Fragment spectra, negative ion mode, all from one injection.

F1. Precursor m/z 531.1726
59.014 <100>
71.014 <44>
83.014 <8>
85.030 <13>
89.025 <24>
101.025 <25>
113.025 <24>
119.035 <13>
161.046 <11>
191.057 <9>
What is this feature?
Composition C23H31O14-; not identified further. (p = 0.93). Collision energy 27.5.
Fragment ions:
m/z 191.057 C7H11O6-
m/z 161.046 C6H9O5-
m/z 119.035 C4H7O4-
m/z 113.025 C5H5O3-
m/z 101.025 C4H5O3-
m/z 89.025 C3H5O3-
m/z 85.030 C4H5O2-
m/z 83.014 C4H3O2-
m/z 71.014 C3H3O2-
m/z 59.014 C2H3O2-

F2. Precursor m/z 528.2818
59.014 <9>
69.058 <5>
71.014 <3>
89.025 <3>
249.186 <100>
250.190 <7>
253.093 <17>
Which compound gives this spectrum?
Best formula C26H43NO10 as [M-H]-; not identified further. Collision energy 27.5.
Fragment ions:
m/z 253.093 C9H17O8-
m/z 249.186 C16H25O2-
m/z 59.014 C2H3O2-

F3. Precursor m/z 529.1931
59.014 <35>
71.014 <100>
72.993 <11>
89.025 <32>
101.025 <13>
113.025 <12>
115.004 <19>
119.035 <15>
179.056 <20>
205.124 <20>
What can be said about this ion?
Composition C24H33O13-; not identified further. (p = 0.98). Collision energy 27.5.
Fragment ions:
m/z 205.124 C13H17O2-
m/z 179.056 C6H11O6-
m/z 119.035 C4H7O4-
m/z 115.004 C4H3O4-
m/z 113.025 C5H5O3-
m/z 101.025 C4H5O3-
m/z 89.025 C3H5O3-
m/z 72.993 C2HO3-
m/z 71.014 C3H3O2-
m/z 59.014 C2H3O2-

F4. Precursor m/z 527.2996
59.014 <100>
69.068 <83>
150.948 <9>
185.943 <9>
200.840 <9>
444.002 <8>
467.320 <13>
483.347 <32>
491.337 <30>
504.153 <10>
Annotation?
Unassigned. Collision energy 27.5.

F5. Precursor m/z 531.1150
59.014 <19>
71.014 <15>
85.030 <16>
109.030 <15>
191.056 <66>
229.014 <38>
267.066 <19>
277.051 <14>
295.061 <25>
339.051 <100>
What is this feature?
Composition C25H23O13-; not identified further. (p = 0.99). Collision energy 27.5.
Fragment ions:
m/z 339.051 C18H11O7-
m/z 295.061 C17H11O5-
m/z 277.051 C17H9O4-
m/z 267.066 C16H11O4-
m/z 191.056 C7H11O6-
m/z 109.030 C6H5O2-
m/z 85.030 C4H5O2-
m/z 71.014 C3H3O2-
m/z 59.014 C2H3O2-

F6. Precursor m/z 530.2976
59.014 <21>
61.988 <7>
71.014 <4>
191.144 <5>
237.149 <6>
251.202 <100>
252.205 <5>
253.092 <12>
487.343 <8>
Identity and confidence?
Unknown. Collision energy 27.5.

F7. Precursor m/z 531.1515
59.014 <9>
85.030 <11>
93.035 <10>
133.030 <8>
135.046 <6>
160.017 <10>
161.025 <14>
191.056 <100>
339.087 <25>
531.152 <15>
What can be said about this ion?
Composition C26H27O12-; not identified further. Likely class: Organooxygen compounds. (p = 0.99). Collision energy 27.5.
Fragment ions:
m/z 531.152 C26H27O12- precursor
m/z 339.087 C19H15O6-
m/z 191.056 C7H11O6-
m/z 161.025 C9H5O3-
m/z 135.046 C8H7O2-
m/z 133.030 C8H5O2-
m/z 93.035 C6H5O-
m/z 85.030 C4H5O2-
m/z 59.014 C2H3O2-

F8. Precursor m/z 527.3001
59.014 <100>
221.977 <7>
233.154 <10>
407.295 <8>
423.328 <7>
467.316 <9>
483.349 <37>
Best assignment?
No annotation. Collision energy 27.5.

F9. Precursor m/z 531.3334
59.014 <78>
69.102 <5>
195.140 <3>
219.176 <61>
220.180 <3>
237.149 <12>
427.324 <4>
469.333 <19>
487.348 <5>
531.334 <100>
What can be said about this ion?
Likely formula C31H48O7 ([M-H]-, ion C31H47O7-). (p = 0.96). Collision energy 27.5.
Fragment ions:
m/z 531.334 C31H47O7- precursor
m/z 469.333 C30H45O4- loss of CH2O3
m/z 427.324 C28H43O3-
m/z 237.149 C14H21O3-
m/z 219.176 C15H23O-
m/z 195.140 C12H19O2-
m/z 59.014 C2H3O2-

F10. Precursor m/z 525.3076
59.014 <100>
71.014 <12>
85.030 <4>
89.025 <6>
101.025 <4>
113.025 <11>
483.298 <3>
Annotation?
Likely formula C28H46O9 ([M-H]-, ion C28H45O9-). (p = 0.97). Collision energy 27.5.
Fragment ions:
m/z 113.025 C5H5O3-
m/z 101.025 C4H5O3-
m/z 89.025 C3H5O3-
m/z 85.030 C4H5O2-
m/z 71.014 C3H3O2-
m/z 59.014 C2H3O2-

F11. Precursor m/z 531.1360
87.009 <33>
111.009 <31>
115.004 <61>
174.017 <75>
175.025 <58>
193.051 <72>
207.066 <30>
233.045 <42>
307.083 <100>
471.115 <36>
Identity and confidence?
Composition C22H27O15-; not identified further. (p = 0.94). Collision energy 27.5.
Fragment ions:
m/z 471.115 C20H23O13- loss of C2H4O2
m/z 307.083 C15H15O7-
m/z 233.045 C12H9O5-
m/z 207.066 C11H11O4-
m/z 193.051 C10H9O4-
m/z 175.025 C6H7O6-
m/z 174.017 C6H6O6-•
m/z 115.004 C4H3O4-
m/z 111.009 C5H3O3-
m/z 87.009 C3H3O3-

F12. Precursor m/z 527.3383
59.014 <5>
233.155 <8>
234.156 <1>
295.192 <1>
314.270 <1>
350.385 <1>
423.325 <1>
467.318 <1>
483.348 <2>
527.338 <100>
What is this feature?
Composition C32H47O6-; not identified further. (p = 1.00). Collision energy 27.5.
Fragment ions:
m/z 527.338 C32H47O6- precursor
m/z 483.348 C31H47O4- loss of CO2
m/z 467.318 C30H43O4- loss of C2H4O2
m/z 295.192 C17H27O4-
m/z 233.155 C15H21O2-
m/z 59.014 C2H3O2-

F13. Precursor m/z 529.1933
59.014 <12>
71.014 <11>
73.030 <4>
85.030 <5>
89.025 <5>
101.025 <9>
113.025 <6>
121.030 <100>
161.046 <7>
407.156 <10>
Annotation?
Composition C24H33O13-; not identified further. Likely class: Fatty Acyls. (p = 0.99). Collision energy 27.5.
Fragment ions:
m/z 407.156 C17H27O11-
m/z 161.046 C6H9O5-
m/z 121.030 C7H5O2-
m/z 113.025 C5H5O3-
m/z 101.025 C4H5O3-
m/z 89.025 C3H5O3-
m/z 85.030 C4H5O2-
m/z 71.014 C3H3O2-
m/z 59.014 C2H3O2-

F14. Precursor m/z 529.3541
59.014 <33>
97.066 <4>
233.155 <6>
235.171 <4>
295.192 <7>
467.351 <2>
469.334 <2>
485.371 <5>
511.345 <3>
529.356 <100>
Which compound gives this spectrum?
Likely formula C32H50O6 ([M-H]-, ion C32H49O6-). (p = 0.98). Collision energy 27.5.
Fragment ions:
m/z 529.356 C32H49O6- precursor
m/z 511.345 C32H47O5- loss of H2O
m/z 469.334 C30H45O4- loss of C2H4O2
m/z 295.192 C17H27O4-
m/z 235.171 C15H23O2-
m/z 233.155 C15H21O2-
m/z 97.066 C6H9O-
m/z 59.014 C2H3O2-

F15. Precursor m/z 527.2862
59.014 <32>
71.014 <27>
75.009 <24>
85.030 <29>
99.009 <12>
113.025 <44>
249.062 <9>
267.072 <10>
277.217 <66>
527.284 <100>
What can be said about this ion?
Not annotated. Collision energy 27.5.

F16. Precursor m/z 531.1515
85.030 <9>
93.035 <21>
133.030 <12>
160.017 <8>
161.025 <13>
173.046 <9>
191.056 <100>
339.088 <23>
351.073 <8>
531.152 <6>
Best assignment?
Composition C26H27O12-; not identified further. Likely class: Organooxygen compounds. (p = 0.99). Collision energy 27.5.
Fragment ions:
m/z 531.152 C26H27O12- precursor
m/z 351.073 C16H15O9-
m/z 339.088 C19H15O6-
m/z 191.056 C7H11O6-
m/z 173.046 C7H9O5-
m/z 161.025 C9H5O3-
m/z 133.030 C8H5O2-
m/z 93.035 C6H5O-
m/z 85.030 C4H5O2-

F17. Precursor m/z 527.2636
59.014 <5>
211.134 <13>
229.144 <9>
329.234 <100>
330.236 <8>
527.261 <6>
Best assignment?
Not annotated. Collision energy 27.5.

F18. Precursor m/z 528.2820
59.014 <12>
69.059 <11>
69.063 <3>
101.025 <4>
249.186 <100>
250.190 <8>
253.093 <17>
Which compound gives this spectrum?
Not annotated. Collision energy 27.5.

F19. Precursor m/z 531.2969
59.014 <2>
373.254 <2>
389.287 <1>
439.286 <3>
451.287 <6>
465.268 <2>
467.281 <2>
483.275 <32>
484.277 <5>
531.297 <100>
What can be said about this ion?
Likely formula C30H44O8 ([M-H]-, ion C30H43O8-). (p = 0.99). Collision energy 27.5.
Possible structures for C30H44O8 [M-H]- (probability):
CC1CCC2(C(=O)O)CCC3(C)C(=CCC4C5(C)CC(=O)OCC(CO)(C(=O)O)C5CCC43C)C2C1(C)O (12%)
C=C1CCC2(C(=O)O)CCC3(C)C(=CCC4C5(C)CC(O)C(O)C(CO)(C(=O)O)C5CCC43C)C2C1(C)O (in silico) (7%)
something else (81%)
Fragment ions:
m/z 531.297 C30H43O8- precursor
m/z 483.275 C29H39O6- loss of CH4O2
m/z 467.281 C29H39O5- loss of CH2O2 + H2O
m/z 451.287 C29H39O4- loss of CH4O4
m/z 439.286 C28H39O4- loss of C2H4O4
m/z 373.254 C27H33O-
m/z 59.014 C2H3O2-

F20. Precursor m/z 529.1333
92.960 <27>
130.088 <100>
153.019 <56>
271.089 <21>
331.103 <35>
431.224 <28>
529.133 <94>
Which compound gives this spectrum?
No annotation. Collision energy 27.5.

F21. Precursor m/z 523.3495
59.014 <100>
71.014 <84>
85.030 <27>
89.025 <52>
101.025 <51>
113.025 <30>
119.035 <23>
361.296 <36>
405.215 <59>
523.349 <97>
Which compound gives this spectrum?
Likely formula C26H52O10 ([M-H]-, ion C26H51O10-). Likely class: Fatty Acyls. (p = 0.94). Collision energy 27.5.
Fragment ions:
m/z 523.349 C26H51O10- precursor
m/z 361.296 C20H41O5-
m/z 119.035 C4H7O4-
m/z 113.025 C5H5O3-
m/z 101.025 C4H5O3-
m/z 89.025 C3H5O3-
m/z 85.030 C4H5O2-
m/z 71.014 C3H3O2-
m/z 59.014 C2H3O2-

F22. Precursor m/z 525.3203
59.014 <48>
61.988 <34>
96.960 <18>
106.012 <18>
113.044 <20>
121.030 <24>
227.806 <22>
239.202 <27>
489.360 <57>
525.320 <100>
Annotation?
No annotation. Collision energy 27.5.

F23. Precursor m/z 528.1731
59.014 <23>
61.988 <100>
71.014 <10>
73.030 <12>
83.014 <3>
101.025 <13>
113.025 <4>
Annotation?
Formula only (level 4): ion C23H30NO13-; adduct uncertain. Collision energy 27.5.
Fragment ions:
m/z 101.025 C4H5O3-
m/z 73.030 C3H5O2-
m/z 71.014 C3H3O2-
m/z 59.014 C2H3O2-

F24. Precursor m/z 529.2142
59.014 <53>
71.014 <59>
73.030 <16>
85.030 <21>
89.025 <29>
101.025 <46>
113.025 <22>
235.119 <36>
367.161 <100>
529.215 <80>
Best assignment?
Likely formula C21H38O15 ([M-H]-, ion C21H37O15-). Likely class: Organooxygen compounds. (p = 0.99). Collision energy 27.5.
Fragment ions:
m/z 529.215 C21H37O15- precursor
m/z 367.161 C15H27O10-
m/z 235.119 C10H19O6-
m/z 113.025 C5H5O3-
m/z 101.025 C4H5O3-
m/z 89.025 C3H5O3-
m/z 85.030 C4H5O2-
m/z 73.030 C3H5O2-
m/z 71.014 C3H3O2-
m/z 59.014 C2H3O2-

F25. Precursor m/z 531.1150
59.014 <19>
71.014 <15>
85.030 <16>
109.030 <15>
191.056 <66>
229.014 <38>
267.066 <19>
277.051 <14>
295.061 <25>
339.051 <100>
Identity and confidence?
Composition C25H23O13-; not identified further. (p = 0.99). Collision energy 27.5.
Fragment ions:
m/z 339.051 C18H11O7-
m/z 295.061 C17H11O5-
m/z 277.051 C17H9O4-
m/z 267.066 C16H11O4-
m/z 191.056 C7H11O6-
m/z 109.030 C6H5O2-
m/z 85.030 C4H5O2-
m/z 71.014 C3H3O2-
m/z 59.014 C2H3O2-

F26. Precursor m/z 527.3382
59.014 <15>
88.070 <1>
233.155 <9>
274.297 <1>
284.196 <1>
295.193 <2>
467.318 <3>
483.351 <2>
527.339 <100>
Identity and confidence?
Composition C32H47O6-; not identified further. (p = 1.00). Collision energy 27.5.
Fragment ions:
m/z 527.339 C32H47O6- precursor
m/z 467.318 C30H43O4- loss of C2H4O2
m/z 295.193 C17H27O4-
m/z 233.155 C15H21O2-
m/z 59.014 C2H3O2-

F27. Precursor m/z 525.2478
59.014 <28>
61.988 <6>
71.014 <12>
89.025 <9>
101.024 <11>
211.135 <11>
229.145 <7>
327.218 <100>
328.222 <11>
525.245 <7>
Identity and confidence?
Likely formula C24H42O10 ([M+Cl]-, ion C24H42ClO10-). Likely class: Fatty Acyls. (p = 0.93). Collision energy 27.5.
Fragment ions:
m/z 525.245 C24H42ClO10- precursor
m/z 327.218 C18H31O5-
m/z 229.145 C12H21O4-
m/z 211.135 C12H19O3-
m/z 101.024 C4H5O3-
m/z 89.025 C3H5O3-
m/z 71.014 C3H3O2-
m/z 59.014 C2H3O2-

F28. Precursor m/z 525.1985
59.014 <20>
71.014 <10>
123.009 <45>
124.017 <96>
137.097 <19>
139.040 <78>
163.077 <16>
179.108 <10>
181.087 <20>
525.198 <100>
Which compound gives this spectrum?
Likely formula C25H34O12 ([M-H]-, ion C25H33O12-). (p = 0.99). Collision energy 27.5.
Fragment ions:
m/z 525.198 C25H33O12- precursor
m/z 181.087 C10H13O3-
m/z 179.108 C11H15O2-
m/z 163.077 C10H11O2-
m/z 139.040 C7H7O3-
m/z 137.097 C9H13O-
m/z 124.017 C6H4O3-•
m/z 71.014 C3H3O2-
m/z 59.014 C2H3O2-

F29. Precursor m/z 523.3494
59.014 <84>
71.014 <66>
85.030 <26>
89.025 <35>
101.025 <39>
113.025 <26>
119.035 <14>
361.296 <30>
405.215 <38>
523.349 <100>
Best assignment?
Likely formula C26H52O10 ([M-H]-, ion C26H51O10-). Likely class: Fatty Acyls. (p = 0.94). Collision energy 27.5.
Fragment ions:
m/z 523.349 C26H51O10- precursor
m/z 361.296 C20H41O5-
m/z 119.035 C4H7O4-
m/z 113.025 C5H5O3-
m/z 101.025 C4H5O3-
m/z 89.025 C3H5O3-
m/z 85.030 C4H5O2-
m/z 71.014 C3H3O2-
m/z 59.014 C2H3O2-

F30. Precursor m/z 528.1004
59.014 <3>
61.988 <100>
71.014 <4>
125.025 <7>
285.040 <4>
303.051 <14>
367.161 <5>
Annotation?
Formula only (level 4): ion C21H22NO15-; adduct uncertain. Collision energy 27.5.
Fragment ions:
m/z 303.051 C15H11O7-
m/z 285.040 C15H9O6-
m/z 125.025 C6H5O3-
m/z 71.014 C3H3O2-

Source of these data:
Organism listed for the study: Platycodon grandiflorus
Acquired on: Q Exactive
Dataset: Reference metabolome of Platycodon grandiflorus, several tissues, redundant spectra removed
